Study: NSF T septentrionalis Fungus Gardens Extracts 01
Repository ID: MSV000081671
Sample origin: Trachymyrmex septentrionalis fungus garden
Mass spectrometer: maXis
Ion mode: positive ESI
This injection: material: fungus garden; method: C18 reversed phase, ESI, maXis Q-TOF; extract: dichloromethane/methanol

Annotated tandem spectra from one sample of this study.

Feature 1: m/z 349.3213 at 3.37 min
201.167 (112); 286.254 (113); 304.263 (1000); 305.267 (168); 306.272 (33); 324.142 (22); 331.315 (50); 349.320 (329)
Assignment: The ion is C22H41N2O+. Confidence 0.97.
Ranked candidates for C22H40N2O [M+H]+: CC1CCC2C13CCC1(C)OC2(C)C(NCCCCCN(C)C)C1C3, p=15% | CN(CCN)C1CCC2C3CCC4CC(O)CCC4(C)C3CCC21C, p=4% | not listed, p=81%
Annotated peaks: m/z 286.254 C20H32N+ loss of C2H9NO | m/z 304.263 C20H34NO+ loss of C2H7N | m/z 349.320 C22H41N2O+ (precursor)

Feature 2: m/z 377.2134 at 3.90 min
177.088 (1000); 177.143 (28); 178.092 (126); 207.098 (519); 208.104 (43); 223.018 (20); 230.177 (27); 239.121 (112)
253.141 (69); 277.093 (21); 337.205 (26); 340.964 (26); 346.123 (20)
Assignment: COCN(CO)c1nc(N(COC)COC)nc(N(COC)COC)n1 or a close isomer (C14H28N6O6, [M+H]+). Confidence 0.98.
Ranked candidates for C14H28N6O6 [M+H]+: COCN(CO)c1nc(N(COC)COC)nc(N(COC)COC)n1, p=50% | not listed, p=50%
Annotated peaks: m/z 177.088 C7H9N6+

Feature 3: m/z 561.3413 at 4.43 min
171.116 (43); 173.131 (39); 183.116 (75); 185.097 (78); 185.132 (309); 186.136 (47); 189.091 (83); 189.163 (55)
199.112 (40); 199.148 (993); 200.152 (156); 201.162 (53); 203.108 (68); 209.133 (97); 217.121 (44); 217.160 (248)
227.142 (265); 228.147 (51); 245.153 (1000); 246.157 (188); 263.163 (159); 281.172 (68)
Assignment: The ion is C32H49O8+. Confidence 1.00.
Ranked candidates for C16H24O4 [2M+H]+: CC1CCCC=CC2CC(O)CC2C(O)C=CC(=O)O1, p=13% | not listed, p=87%
Annotated peaks: m/z 185.097 C13H13O+ | m/z 185.132 C14H17+ | m/z 189.091 C12H13O2+ | m/z 189.163 C14H21+ | m/z 199.112 C14H15O+ | m/z 199.148 C15H19+ | m/z 209.133 C16H17+ | m/z 217.121 C14H17O2+ | m/z 227.142 C16H19O+ | m/z 245.153 C16H21O2+ | m/z 263.163 C16H23O3+

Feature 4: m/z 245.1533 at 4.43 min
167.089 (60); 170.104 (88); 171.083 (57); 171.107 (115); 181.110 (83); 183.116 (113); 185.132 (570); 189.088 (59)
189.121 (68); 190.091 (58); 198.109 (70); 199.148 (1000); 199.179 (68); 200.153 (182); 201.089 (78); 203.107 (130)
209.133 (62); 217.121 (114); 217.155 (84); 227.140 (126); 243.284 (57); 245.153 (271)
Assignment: The ion is C16H21O2+. Confidence 0.99.
Annotated peaks: m/z 183.116 C14H15+ loss of C2H6O2 | m/z 185.132 C14H17+ loss of C2H4O2 | m/z 199.148 C15H19+ loss of CH2O2 | m/z 203.107 C13H15O2+ loss of C3H6 | m/z 209.133 C16H17+ loss of 2 H2O | m/z 217.121 C14H17O2+ loss of C2H4 | m/z 245.153 C16H21O2+ (precursor)

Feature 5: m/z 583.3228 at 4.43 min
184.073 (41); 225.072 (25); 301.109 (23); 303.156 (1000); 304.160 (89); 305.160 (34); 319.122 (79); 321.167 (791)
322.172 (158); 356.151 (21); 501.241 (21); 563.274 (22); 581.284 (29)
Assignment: The ion is C32H48NaO8+. Confidence 0.95.
Annotated peaks: m/z 303.156 C16H24NaO4+ | m/z 321.167 C16H26NaO5+

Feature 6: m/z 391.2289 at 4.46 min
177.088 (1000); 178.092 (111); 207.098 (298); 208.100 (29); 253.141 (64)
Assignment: C15H30N6O6, seen as [M+H]+; assigned to Hexa(methoxymethyl)melamine, COCN(COC)c1nc(N(COC)COC)nc(N(COC)COC)n1. Confidence 0.91.
Ranked candidates for C15H30N6O6 [M+H]+: Hexa(methoxymethyl)melamine, COCN(COC)c1nc(N(COC)COC)nc(N(COC)COC)n1, p=91% | not listed, p=9%
Annotated peaks: m/z 177.088 C7H9N6+

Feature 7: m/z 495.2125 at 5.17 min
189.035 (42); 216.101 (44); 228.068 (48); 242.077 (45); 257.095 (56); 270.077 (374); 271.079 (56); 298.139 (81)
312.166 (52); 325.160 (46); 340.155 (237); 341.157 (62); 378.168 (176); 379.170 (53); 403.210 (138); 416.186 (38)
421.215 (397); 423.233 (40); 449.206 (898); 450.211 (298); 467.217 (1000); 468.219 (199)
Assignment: The ion is C27H31N2O7+. Confidence 0.94.
Annotated peaks: m/z 216.101 C13H14NO2+ | m/z 257.095 C19H13O+ | m/z 270.077 C15H12NO4+ | m/z 325.160 C24H21O+ | m/z 340.155 C20H22NO4+ | m/z 378.168 C20H26O7+• | m/z 449.206 C26H29N2O5+ loss of CH2O2 | m/z 467.217 C26H31N2O6+ loss of CO

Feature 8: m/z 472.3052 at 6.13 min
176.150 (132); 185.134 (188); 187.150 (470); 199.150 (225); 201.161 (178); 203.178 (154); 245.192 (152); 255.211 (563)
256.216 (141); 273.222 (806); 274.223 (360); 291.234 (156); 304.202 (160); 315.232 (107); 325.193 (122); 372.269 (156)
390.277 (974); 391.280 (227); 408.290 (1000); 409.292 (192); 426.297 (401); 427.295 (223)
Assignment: The ion is C28H42NO5+. Confidence 0.97.
Annotated peaks: m/z 255.211 C19H27+ | m/z 273.222 C19H29O+ | m/z 304.202 C19H28O3+• | m/z 315.232 C21H31O2+ | m/z 325.193 C25H25+ | m/z 372.269 C27H34N+ | m/z 390.277 C27H36NO+ loss of CH6O4 | m/z 408.290 C27H38NO2+ loss of CH2O2 + H2O

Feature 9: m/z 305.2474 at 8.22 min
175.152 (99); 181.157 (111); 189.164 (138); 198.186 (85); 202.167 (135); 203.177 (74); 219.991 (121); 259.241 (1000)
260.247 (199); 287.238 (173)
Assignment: Likely formula C20H32O2 ([M+H]+, ion C20H33O2+). Confidence 0.92.
Ranked candidates for C20H32O2 [M+H]+: 8-Abietenic acid, CC(C)C1CCC2=C(CCC3C(C)(C(=O)O)CCCC23C)C1, p=26% | Dihydroisopimaric acid, CCC1(C)CCC2C(=CCC3C(C)(C(=O)O)CCCC23C)C1, p=9% | not listed, p=65%
Annotated peaks: m/z 189.164 C14H21+ | m/z 259.241 C19H31+ loss of CH2O2 | m/z 287.238 C20H31O+ loss of H2O

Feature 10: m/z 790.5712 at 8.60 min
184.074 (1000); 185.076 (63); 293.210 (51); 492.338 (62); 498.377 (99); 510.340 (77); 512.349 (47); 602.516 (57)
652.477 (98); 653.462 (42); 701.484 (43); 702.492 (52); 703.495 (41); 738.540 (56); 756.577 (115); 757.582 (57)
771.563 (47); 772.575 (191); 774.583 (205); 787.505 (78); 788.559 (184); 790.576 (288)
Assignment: Level 3: PC O-38:7 | C46H80NO7P | [M+H]+.
Annotated peaks: m/z 293.210 C18H29O3+ | m/z 512.349 C28H51NO5P+ | m/z 602.516 C38H68NO4+ | m/z 738.540 C42H77NO7P+ loss of C4H4 | m/z 790.576 C46H81NO7P+ (precursor)

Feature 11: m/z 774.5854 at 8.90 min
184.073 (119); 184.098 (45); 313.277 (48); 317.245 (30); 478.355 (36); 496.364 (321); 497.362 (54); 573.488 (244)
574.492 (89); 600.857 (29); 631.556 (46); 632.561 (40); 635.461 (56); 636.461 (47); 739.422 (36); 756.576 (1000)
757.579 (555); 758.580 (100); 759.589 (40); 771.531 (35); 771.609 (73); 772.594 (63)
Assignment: No annotation.

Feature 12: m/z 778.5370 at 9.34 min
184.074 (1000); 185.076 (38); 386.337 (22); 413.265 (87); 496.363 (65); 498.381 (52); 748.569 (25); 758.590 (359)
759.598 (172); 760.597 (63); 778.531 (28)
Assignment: Level 3: PC 36:6 | C44H76NO8P | [M+H]+.
Annotated peaks: m/z 184.074 C5H15NO4P+ | m/z 413.265 C19H42O7P+ | m/z 778.531 C44H77NO8P+ (precursor)

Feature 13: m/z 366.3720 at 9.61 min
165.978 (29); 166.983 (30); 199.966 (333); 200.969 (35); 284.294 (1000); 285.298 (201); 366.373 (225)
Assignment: Likely formula C24H47NO ([M+H]+, ion C24H48NO+). Confidence 0.93.
Ranked candidates for C24H47NO [M+H]+: N-cyclohexyloctadecanamide, CCCCCCCCCCCCCCCCCC(=O)NC1CCCCC1, p=47% | not listed, p=53%
Annotated peaks: m/z 284.294 C18H38NO+ loss of C6H10 | m/z 366.373 C24H48NO+ (precursor)

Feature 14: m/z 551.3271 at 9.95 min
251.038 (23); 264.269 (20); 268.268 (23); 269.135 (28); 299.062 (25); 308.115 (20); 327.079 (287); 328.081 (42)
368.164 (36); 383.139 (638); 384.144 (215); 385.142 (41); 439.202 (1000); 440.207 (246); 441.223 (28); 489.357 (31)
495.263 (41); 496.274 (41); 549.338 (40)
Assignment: Likely formula C34H47O4P ([M+H]+, ion C34H48O4P+). Class: Organic phosphoric acids and derivatives. Confidence 0.94.
Ranked candidates for C34H47O4P [M+H]+: bis(2,4-ditert-butylphenyl) phenyl phosphate, CC(C)(C)c1ccc(OP(=O)(Oc2ccccc2)Oc2ccc(C(C)(C)C)cc2C(C)(C)C)c(C(C)(C)C)c1, p=21% | CC(C)(C)c1ccc(OP(=O)(Oc2ccc(C(C)(C)C)cc2)Oc2ccc(C(C)(C)C)cc2C(C)(C)C)cc1 (in silico), p=3% | not listed, p=76%
Annotated peaks: m/z 327.079 C18H16O4P+ | m/z 383.139 C22H24O4P+ | m/z 439.202 C26H32O4P+ | m/z 495.263 C30H40O4P+ loss of C4H8

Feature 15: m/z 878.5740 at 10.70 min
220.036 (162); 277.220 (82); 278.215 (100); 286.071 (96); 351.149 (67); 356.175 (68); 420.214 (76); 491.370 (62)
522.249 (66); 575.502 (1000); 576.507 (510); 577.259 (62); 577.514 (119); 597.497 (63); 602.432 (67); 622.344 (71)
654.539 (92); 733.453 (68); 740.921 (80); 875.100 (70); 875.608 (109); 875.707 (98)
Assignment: The ion is C45H85NO13P+. Confidence 0.93.
Annotated peaks: m/z 220.036 C7H11NO5P+ | m/z 286.071 C15H12NO5+ | m/z 420.214 C19H35NO7P+ | m/z 575.502 C37H67O4+

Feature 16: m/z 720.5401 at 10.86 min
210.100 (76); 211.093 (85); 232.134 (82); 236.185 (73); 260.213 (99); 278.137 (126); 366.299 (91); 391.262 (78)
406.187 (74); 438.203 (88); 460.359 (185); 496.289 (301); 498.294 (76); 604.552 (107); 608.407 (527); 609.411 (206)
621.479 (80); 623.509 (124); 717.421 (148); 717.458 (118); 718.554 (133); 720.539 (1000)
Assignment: Unassigned.

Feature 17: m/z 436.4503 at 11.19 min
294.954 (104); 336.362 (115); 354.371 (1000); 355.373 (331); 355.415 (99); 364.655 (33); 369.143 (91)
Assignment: The ion is C29H58NO+. Confidence 0.92.
Ranked candidates for C29H57NO [M+H]+: N-cyclohexyl-N-methyldocosanamide, CCCCCCCCCCCCCCCCCCCCCC(=O)N(C)C1CCCCC1, p=10% | CCCCCCCCCCCCCCCCCCCCCCC(=O)NC1CCCCC1 (in silico), p=8% | not listed, p=82%
Annotated peaks: m/z 336.362 C23H46N+ | m/z 354.371 C23H48NO+ loss of C6H10

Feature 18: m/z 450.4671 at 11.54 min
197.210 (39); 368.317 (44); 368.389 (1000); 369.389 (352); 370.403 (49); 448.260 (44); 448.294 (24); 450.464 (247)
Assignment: The ion is C30H60NO+. Confidence 0.90.
Ranked candidates for C30H59NO [M+H]+: CCCCCCCCCCCCCCCCCCCCCCCC(=O)NC1CCCCC1 (in silico), p=10% | not listed, p=90%
Annotated peaks: m/z 368.389 C24H50NO+ loss of C6H10 | m/z 370.403 C24H52NO+ loss of C6H8 | m/z 450.464 C30H60NO+ (precursor)

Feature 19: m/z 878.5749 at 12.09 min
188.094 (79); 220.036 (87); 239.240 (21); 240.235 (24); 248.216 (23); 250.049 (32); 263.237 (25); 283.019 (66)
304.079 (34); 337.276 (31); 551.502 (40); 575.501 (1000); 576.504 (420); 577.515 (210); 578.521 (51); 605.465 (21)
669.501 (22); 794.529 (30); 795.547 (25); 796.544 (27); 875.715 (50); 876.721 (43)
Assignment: The ion is C45H85NO13P+. Confidence 1.00.
Annotated peaks: m/z 220.036 C7H11NO5P+ | m/z 575.501 C37H67O4+
